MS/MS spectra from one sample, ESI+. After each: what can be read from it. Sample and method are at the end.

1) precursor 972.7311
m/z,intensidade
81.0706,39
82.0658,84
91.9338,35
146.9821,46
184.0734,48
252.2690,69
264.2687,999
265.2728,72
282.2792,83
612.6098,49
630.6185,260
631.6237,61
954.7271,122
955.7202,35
Ion C54H102NO13+, likely [M+H]+ of C54H101NO13; structure open. Confidence 0.99. It comes off at 824 s.
Assigned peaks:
  m/z 82.0658 C5H8N+
  m/z 252.2690 C17H34N+
  m/z 264.2687 C18H34N+
  m/z 282.2792 C18H36NO+
  m/z 612.6098 C42H78NO+
  m/z 630.6185 C42H80NO2+
  m/z 954.7271 C54H100NO12+ (H2O lost)

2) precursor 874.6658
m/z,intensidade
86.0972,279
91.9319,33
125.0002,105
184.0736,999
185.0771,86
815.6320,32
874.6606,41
Level 3: PC O-44:7 | C52H92NO7P | [M+H]+. It comes off at 810 s.
Assigned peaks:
  m/z 86.0972 C5H12N+
  m/z 125.0002 C2H6O4P+
  m/z 184.0736 C5H15NO4P+

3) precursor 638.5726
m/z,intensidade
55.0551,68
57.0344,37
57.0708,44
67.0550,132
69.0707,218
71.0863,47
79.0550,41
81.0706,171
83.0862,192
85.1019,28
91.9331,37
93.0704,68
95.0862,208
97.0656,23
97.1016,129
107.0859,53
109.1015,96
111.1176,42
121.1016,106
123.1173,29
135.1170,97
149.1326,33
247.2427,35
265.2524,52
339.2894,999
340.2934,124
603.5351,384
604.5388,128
Fragments are those of a diacylglycerol. Mass fits DG 18:1_18:1, C39H72O5, as [M+NH4]+. Chain lengths come from the fragments; sn-positions and double-bond positions are open. It comes off at 835 s.
Assigned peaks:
  m/z 55.0551 C4H7+
  m/z 57.0708 C4H9+
  m/z 67.0550 C5H7+
  m/z 69.0707 C5H9+
  m/z 71.0863 C5H11+
  m/z 79.0550 C6H7+
  m/z 81.0706 C6H9+
  m/z 83.0862 C6H11+
  m/z 93.0704 C7H9+
  m/z 95.0862 C7H11+
  m/z 97.1016 C7H13+
  m/z 107.0859 C8H11+
  m/z 109.1015 C8H13+
  m/z 111.1176 C8H15+
  m/z 121.1016 C9H13+
  m/z 135.1170 C10H15+
  m/z 265.2524 C18H33O+
  m/z 339.2894 C21H39O3+
  m/z 603.5351 C39H71O4+ (H2O + NH3 lost)

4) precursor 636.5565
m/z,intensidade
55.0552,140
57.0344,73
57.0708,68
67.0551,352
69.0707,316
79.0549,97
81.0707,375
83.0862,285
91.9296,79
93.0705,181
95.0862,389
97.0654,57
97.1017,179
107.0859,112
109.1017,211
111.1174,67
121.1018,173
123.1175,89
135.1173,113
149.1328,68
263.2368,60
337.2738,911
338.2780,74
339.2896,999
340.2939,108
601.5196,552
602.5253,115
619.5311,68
Fragments are those of a diacylglycerol. Mass fits DG 18:1_18:2, C39H70O5, as [M+NH4]+. Double-bond positions are not determined. It comes off at 813 s.
Assigned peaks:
  m/z 55.0552 C4H7+
  m/z 57.0344 C3H5O+
  m/z 57.0708 C4H9+
  m/z 67.0551 C5H7+
  m/z 69.0707 C5H9+
  m/z 79.0549 C6H7+
  m/z 81.0707 C6H9+
  m/z 83.0862 C6H11+
  m/z 93.0705 C7H9+
  m/z 95.0862 C7H11+
  m/z 97.0654 C6H9O+
  m/z 97.1017 C7H13+
  m/z 107.0859 C8H11+
  m/z 109.1017 C8H13+
  m/z 111.1174 C8H15+
  m/z 121.1018 C9H13+
  m/z 123.1175 C9H15+
  m/z 135.1173 C10H15+
  m/z 149.1328 C11H17+
  m/z 263.2368 C18H31O+
  m/z 337.2738 C21H37O3+
  m/z 339.2896 C21H39O3+
  m/z 601.5196 C39H69O4+ (H2O + NH3 lost)
  m/z 619.5311 C39H71O5+ (NH3 lost)

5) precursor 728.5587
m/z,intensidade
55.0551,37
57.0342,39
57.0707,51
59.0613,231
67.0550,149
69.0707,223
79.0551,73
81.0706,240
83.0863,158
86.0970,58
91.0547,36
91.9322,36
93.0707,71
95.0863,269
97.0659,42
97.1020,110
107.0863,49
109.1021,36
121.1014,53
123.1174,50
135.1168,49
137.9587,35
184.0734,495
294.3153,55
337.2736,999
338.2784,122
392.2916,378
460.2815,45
Composition C41H79NO7P+; not identified further. Likely class: Glycerophospholipids. Confidence 0.99. It comes off at 814 s.
Assigned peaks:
  m/z 57.0707 C4H9+
  m/z 67.0550 C5H7+
  m/z 69.0707 C5H9+
  m/z 79.0551 C6H7+
  m/z 81.0706 C6H9+
  m/z 83.0863 C6H11+
  m/z 86.0970 C5H12N+
  m/z 93.0707 C7H9+
  m/z 95.0863 C7H11+
  m/z 97.0659 C6H9O+
  m/z 97.1020 C7H13+
  m/z 107.0863 C8H11+
  m/z 121.1014 C9H13+
  m/z 123.1174 C9H15+
  m/z 135.1168 C10H15+
  m/z 184.0734 C5H15NO4P+
  m/z 294.3153 C20H40N+
  m/z 337.2736 C21H37O3+
  m/z 392.2916 C20H43NO4P+
  m/z 460.2815 C23H43NO6P+

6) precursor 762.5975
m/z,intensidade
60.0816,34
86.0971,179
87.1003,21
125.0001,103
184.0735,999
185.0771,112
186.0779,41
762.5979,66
Lipid: PC 34:0 (C42H84NO8P, [M+H]+). It comes off at 816 s.
Assigned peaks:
  m/z 86.0971 C5H12N+
  m/z 125.0001 C2H6O4P+
  m/z 184.0735 C5H15NO4P+
  m/z 762.5979 precursor

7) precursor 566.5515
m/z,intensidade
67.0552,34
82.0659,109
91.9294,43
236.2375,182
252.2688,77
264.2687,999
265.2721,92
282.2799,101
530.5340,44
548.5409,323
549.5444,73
Lipid: Cer 18:1;O2/18:0 (C36H71NO3, [M+H]+). It comes off at 814 s.
Assigned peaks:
  m/z 82.0659 C5H8N+
  m/z 236.2375 C16H30N+
  m/z 252.2688 C17H34N+
  m/z 264.2687 C18H34N+
  m/z 282.2799 C18H36NO+
  m/z 530.5340 C36H68NO+ (2 H2O lost)
  m/z 548.5409 C36H70NO2+ (H2O lost)

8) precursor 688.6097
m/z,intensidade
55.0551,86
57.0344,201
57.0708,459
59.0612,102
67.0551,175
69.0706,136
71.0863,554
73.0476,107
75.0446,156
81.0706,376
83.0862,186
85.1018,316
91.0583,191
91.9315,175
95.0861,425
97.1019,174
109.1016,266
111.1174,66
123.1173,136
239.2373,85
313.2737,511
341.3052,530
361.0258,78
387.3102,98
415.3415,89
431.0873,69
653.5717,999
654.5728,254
Ion C40H82NO7+, likely [M+NH4]+ of C40H78O7; structure open. Likely class: Glycerolipids. Confidence 1.00. It comes off at 834 s.
Assigned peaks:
  m/z 55.0551 C4H7+
  m/z 57.0344 C3H5O+
  m/z 57.0708 C4H9+
  m/z 67.0551 C5H7+
  m/z 69.0706 C5H9+
  m/z 71.0863 C5H11+
  m/z 75.0446 C3H7O2+
  m/z 81.0706 C6H9+
  m/z 83.0862 C6H11+
  m/z 85.1018 C6H13+
  m/z 95.0861 C7H11+
  m/z 97.1019 C7H13+
  m/z 109.1016 C8H13+
  m/z 111.1174 C8H15+
  m/z 123.1173 C9H15+
  m/z 239.2373 C16H31O+
  m/z 313.2737 C19H37O3+
  m/z 341.3052 C21H41O3+
  m/z 387.3102 C22H43O5+
  m/z 415.3415 C24H47O5+
  m/z 653.5717 C40H77O6+ (H2O + NH3 lost)
Ranked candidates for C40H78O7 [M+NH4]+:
  CCCCCCCCCCCCCCCCCC(=O)OCC(O)COCC(O)COC(=O)CCCCCCCCCCCCCCC (in silico), p=11%
  CCCCCCCCCCCCCCCCCC(=O)OCC(COC(=O)CCCCCCCCCCCCCCC)OCC(O)CO, p=8%
  CCCCCCCCCCCCCCCCCC(=O)OCC(CO)OC(CO)COC(=O)CCCCCCCCCCCCCCC, p=6%
  something else, p=75%

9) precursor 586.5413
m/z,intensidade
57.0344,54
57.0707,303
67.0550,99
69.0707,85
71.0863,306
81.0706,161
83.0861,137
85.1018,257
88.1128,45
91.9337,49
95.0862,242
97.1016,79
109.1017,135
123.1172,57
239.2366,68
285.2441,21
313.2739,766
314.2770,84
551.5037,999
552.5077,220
[M+NH4]+ of DG 16:0_16:0, C35H68O5 (rule-based lipid annotation). It comes off at 834 s.
Assigned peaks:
  m/z 57.0344 C3H5O+
  m/z 57.0707 C4H9+
  m/z 67.0550 C5H7+
  m/z 69.0707 C5H9+
  m/z 71.0863 C5H11+
  m/z 81.0706 C6H9+
  m/z 83.0861 C6H11+
  m/z 85.1018 C6H13+
  m/z 88.1128 C5H14N+
  m/z 95.0862 C7H11+
  m/z 97.1016 C7H13+
  m/z 109.1017 C8H13+
  m/z 123.1172 C9H15+
  m/z 239.2366 C16H31O+
  m/z 313.2739 C19H37O3+
  m/z 551.5037 C35H67O4+ (H2O + NH3 lost)

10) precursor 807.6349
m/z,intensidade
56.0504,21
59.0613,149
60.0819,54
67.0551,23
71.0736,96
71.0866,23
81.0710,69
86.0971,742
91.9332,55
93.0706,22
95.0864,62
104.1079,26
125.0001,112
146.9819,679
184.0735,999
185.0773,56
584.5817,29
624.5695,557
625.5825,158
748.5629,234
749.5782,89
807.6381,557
Composition C45H89N2NaO6P+; not identified further. Likely class: Sphingolipids. Confidence 0.99. It comes off at 823 s.
Assigned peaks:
  m/z 59.0613 C2H7N2+
  m/z 60.0819 C3H10N+
  m/z 81.0710 C6H9+
  m/z 86.0971 C5H12N+
  m/z 95.0864 C7H11+
  m/z 748.5629 C42H80NNaO6P+ (C3H9N lost)
  m/z 807.6381 precursor

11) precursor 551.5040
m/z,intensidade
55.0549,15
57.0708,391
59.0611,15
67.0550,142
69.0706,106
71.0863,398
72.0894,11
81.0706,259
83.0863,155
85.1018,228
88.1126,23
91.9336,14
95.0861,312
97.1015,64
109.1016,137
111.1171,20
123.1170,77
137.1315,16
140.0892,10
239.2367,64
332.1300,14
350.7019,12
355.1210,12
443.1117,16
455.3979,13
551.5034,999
Composition C35H67O4+; not identified further. Likely class: Glycerolipids. Confidence 1.00. It comes off at 833 s.
Assigned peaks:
  m/z 57.0708 C4H9+
  m/z 67.0550 C5H7+
  m/z 69.0706 C5H9+
  m/z 71.0863 C5H11+
  m/z 81.0706 C6H9+
  m/z 83.0863 C6H11+
  m/z 85.1018 C6H13+
  m/z 95.0861 C7H11+
  m/z 97.1015 C7H13+
  m/z 109.1016 C8H13+
  m/z 111.1171 C8H15+
  m/z 123.1170 C9H15+
  m/z 239.2367 C16H31O+
  m/z 551.5034 precursor

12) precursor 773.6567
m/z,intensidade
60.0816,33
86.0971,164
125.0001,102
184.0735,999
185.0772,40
Level 3: SM 39:1;O2 | C44H89N2O6P | [M+H]+. It comes off at 826 s.
Assigned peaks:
  m/z 86.0971 C5H12N+
  m/z 184.0735 C5H15NO4P+

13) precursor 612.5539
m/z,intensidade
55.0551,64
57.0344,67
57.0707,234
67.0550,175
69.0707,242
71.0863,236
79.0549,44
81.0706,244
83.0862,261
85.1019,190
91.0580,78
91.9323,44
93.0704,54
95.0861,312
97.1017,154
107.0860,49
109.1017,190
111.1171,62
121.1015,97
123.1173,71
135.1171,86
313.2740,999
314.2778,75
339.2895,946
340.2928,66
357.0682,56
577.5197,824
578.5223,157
Head-group and chain ions give diacylglycerol: DG 16:0_18:1, C37H70O5, [M+NH4]+. It comes off at 836 s.
Assigned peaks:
  m/z 55.0551 C4H7+
  m/z 57.0344 C3H5O+
  m/z 57.0707 C4H9+
  m/z 67.0550 C5H7+
  m/z 69.0707 C5H9+
  m/z 71.0863 C5H11+
  m/z 79.0549 C6H7+
  m/z 81.0706 C6H9+
  m/z 83.0862 C6H11+
  m/z 85.1019 C6H13+
  m/z 93.0704 C7H9+
  m/z 95.0861 C7H11+
  m/z 97.1017 C7H13+
  m/z 107.0860 C8H11+
  m/z 109.1017 C8H13+
  m/z 111.1171 C8H15+
  m/z 121.1015 C9H13+
  m/z 123.1173 C9H15+
  m/z 135.1171 C10H15+
  m/z 313.2740 C19H37O3+
  m/z 339.2895 C21H39O3+
  m/z 577.5197 C37H69O4+ (H2O + NH3 lost)

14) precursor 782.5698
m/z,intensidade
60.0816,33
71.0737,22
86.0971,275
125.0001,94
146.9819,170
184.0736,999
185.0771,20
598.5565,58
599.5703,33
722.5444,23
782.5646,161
Composition C42H82NNaO8P+; not identified further. Likely class: Glycerophospholipids. Confidence 0.95. It comes off at 827 s.
Assigned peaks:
  m/z 86.0971 C5H12N+
  m/z 146.9819 C2H5NaO4P+
  m/z 782.5646 precursor

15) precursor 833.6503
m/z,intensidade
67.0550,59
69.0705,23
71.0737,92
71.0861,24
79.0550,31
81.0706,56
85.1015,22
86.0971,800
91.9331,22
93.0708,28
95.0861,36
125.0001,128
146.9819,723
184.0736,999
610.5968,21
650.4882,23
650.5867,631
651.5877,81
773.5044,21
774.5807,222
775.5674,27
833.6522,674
Composition C47H91N2NaO6P+; not identified further. Confidence 0.99. It comes off at 812 s.
Assigned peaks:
  m/z 67.0550 C5H7+
  m/z 81.0706 C6H9+
  m/z 86.0971 C5H12N+
  m/z 774.5807 C44H82NNaO6P+ (C3H9N lost)
  m/z 833.6522 precursor

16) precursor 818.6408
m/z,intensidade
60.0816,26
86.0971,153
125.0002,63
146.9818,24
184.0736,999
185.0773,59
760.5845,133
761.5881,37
Composition C47H90NNaO6P+; not identified further. This ion alone may not settle the call. Confidence 0.98. It comes off at 828 s.
Assigned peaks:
  m/z 86.0971 C5H12N+

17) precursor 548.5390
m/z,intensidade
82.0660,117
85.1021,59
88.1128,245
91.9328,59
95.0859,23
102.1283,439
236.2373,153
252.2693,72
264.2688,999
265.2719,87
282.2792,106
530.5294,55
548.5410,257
Composition C36H70NO2+; not identified further. Confidence 1.00. It comes off at 815 s.
Assigned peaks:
  m/z 82.0660 C5H8N+
  m/z 85.1021 C6H13+
  m/z 88.1128 C5H14N+
  m/z 102.1283 C6H16N+
  m/z 236.2373 C16H30N+
  m/z 252.2693 C17H34N+
  m/z 264.2688 C18H34N+
  m/z 282.2792 C18H36NO+
  m/z 530.5294 C36H68NO+ (H2O lost)
  m/z 548.5410 precursor

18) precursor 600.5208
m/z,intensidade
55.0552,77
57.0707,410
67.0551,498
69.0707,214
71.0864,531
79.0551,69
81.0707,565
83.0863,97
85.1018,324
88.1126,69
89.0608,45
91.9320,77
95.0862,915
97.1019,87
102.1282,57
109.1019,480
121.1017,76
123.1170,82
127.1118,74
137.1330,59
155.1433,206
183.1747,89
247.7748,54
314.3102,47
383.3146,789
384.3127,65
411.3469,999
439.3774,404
triacylglycerol; TG 32:0; C35H66O6; [M+NH4]+. Sum composition; the individual chains are not resolved. It comes off at 811 s.
Assigned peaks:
  m/z 55.0552 C4H7+
  m/z 57.0707 C4H9+
  m/z 67.0551 C5H7+
  m/z 69.0707 C5H9+
  m/z 71.0864 C5H11+
  m/z 79.0551 C6H7+
  m/z 81.0707 C6H9+
  m/z 83.0863 C6H11+
  m/z 85.1018 C6H13+
  m/z 88.1126 C5H14N+
  m/z 95.0862 C7H11+
  m/z 97.1019 C7H13+
  m/z 102.1282 C6H16N+
  m/z 109.1019 C8H13+
  m/z 121.1017 C9H13+
  m/z 123.1170 C9H15+
  m/z 127.1118 C8H15O+
  m/z 137.1330 C10H17+
  m/z 155.1433 C10H19O+
  m/z 183.1747 C12H23O+
  m/z 383.3146 C23H43O4+
  m/z 384.3127 C22H42NO4+
  m/z 411.3469 C25H47O4+ (C10H23NO2 lost)
  m/z 439.3774 C27H51O4+ (C8H19NO2 lost)

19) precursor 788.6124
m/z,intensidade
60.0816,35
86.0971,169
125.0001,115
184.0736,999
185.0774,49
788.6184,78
PC 36:1, C44H86NO8P, [M+H]+; phosphatidylcholine by its class-specific fragments. It comes off at 825 s.
Assigned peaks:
  m/z 86.0971 C5H12N+
  m/z 125.0001 C2H6O4P+
  m/z 184.0736 C5H15NO4P+
  m/z 788.6184 precursor

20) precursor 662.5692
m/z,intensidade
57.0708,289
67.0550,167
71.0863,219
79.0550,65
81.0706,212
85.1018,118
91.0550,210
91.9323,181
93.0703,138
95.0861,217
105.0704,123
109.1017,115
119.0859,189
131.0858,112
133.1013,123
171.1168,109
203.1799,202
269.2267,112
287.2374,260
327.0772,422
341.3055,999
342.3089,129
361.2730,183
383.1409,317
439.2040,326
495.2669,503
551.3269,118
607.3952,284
Lipid: DG 18:0_20:4 (C41H72O5, [M+NH4]+). Chain lengths come from the fragments; sn-positions and double-bond positions are open. It comes off at 837 s.
Assigned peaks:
  m/z 57.0708 C4H9+
  m/z 67.0550 C5H7+
  m/z 71.0863 C5H11+
  m/z 79.0550 C6H7+
  m/z 81.0706 C6H9+
  m/z 85.1018 C6H13+
  m/z 91.0550 C7H7+
  m/z 93.0703 C7H9+
  m/z 95.0861 C7H11+
  m/z 105.0704 C8H9+
  m/z 109.1017 C8H13+
  m/z 119.0859 C9H11+
  m/z 131.0858 C10H11+
  m/z 133.1013 C10H13+
  m/z 171.1168 C13H15+
  m/z 203.1799 C15H23+
  m/z 269.2267 C20H29+
  m/z 287.2374 C20H31O+
  m/z 341.3055 C21H41O3+
  m/z 361.2730 C23H37O3+

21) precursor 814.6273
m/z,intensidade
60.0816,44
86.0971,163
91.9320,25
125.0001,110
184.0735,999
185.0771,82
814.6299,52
phosphatidylcholine; PC 38:2; C46H88NO8P; [M+H]+. It comes off at 831 s.
Assigned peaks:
  m/z 60.0816 C3H10N+
  m/z 86.0971 C5H12N+
  m/z 125.0001 C2H6O4P+
  m/z 184.0735 C5H15NO4P+
  m/z 814.6299 precursor

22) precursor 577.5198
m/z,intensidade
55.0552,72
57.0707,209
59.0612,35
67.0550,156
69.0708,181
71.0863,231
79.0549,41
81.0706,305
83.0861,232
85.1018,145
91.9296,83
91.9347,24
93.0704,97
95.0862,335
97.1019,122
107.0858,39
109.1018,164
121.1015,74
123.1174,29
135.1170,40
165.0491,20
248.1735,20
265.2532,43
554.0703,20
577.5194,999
Composition C37H69O4+; not identified further. Likely class: Glycerolipids. Confidence 1.00. It comes off at 836 s.
Assigned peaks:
  m/z 55.0552 C4H7+
  m/z 57.0707 C4H9+
  m/z 67.0550 C5H7+
  m/z 69.0708 C5H9+
  m/z 71.0863 C5H11+
  m/z 79.0549 C6H7+
  m/z 81.0706 C6H9+
  m/z 83.0861 C6H11+
  m/z 85.1018 C6H13+
  m/z 93.0704 C7H9+
  m/z 95.0862 C7H11+
  m/z 97.1019 C7H13+
  m/z 107.0858 C8H11+
  m/z 109.1018 C8H13+
  m/z 121.1015 C9H13+
  m/z 123.1174 C9H15+
  m/z 135.1170 C10H15+
  m/z 265.2532 C18H33O+
  m/z 577.5194 precursor

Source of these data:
Sample origin: Homo sapiens
Acquired on: Q-Exactive
Preparation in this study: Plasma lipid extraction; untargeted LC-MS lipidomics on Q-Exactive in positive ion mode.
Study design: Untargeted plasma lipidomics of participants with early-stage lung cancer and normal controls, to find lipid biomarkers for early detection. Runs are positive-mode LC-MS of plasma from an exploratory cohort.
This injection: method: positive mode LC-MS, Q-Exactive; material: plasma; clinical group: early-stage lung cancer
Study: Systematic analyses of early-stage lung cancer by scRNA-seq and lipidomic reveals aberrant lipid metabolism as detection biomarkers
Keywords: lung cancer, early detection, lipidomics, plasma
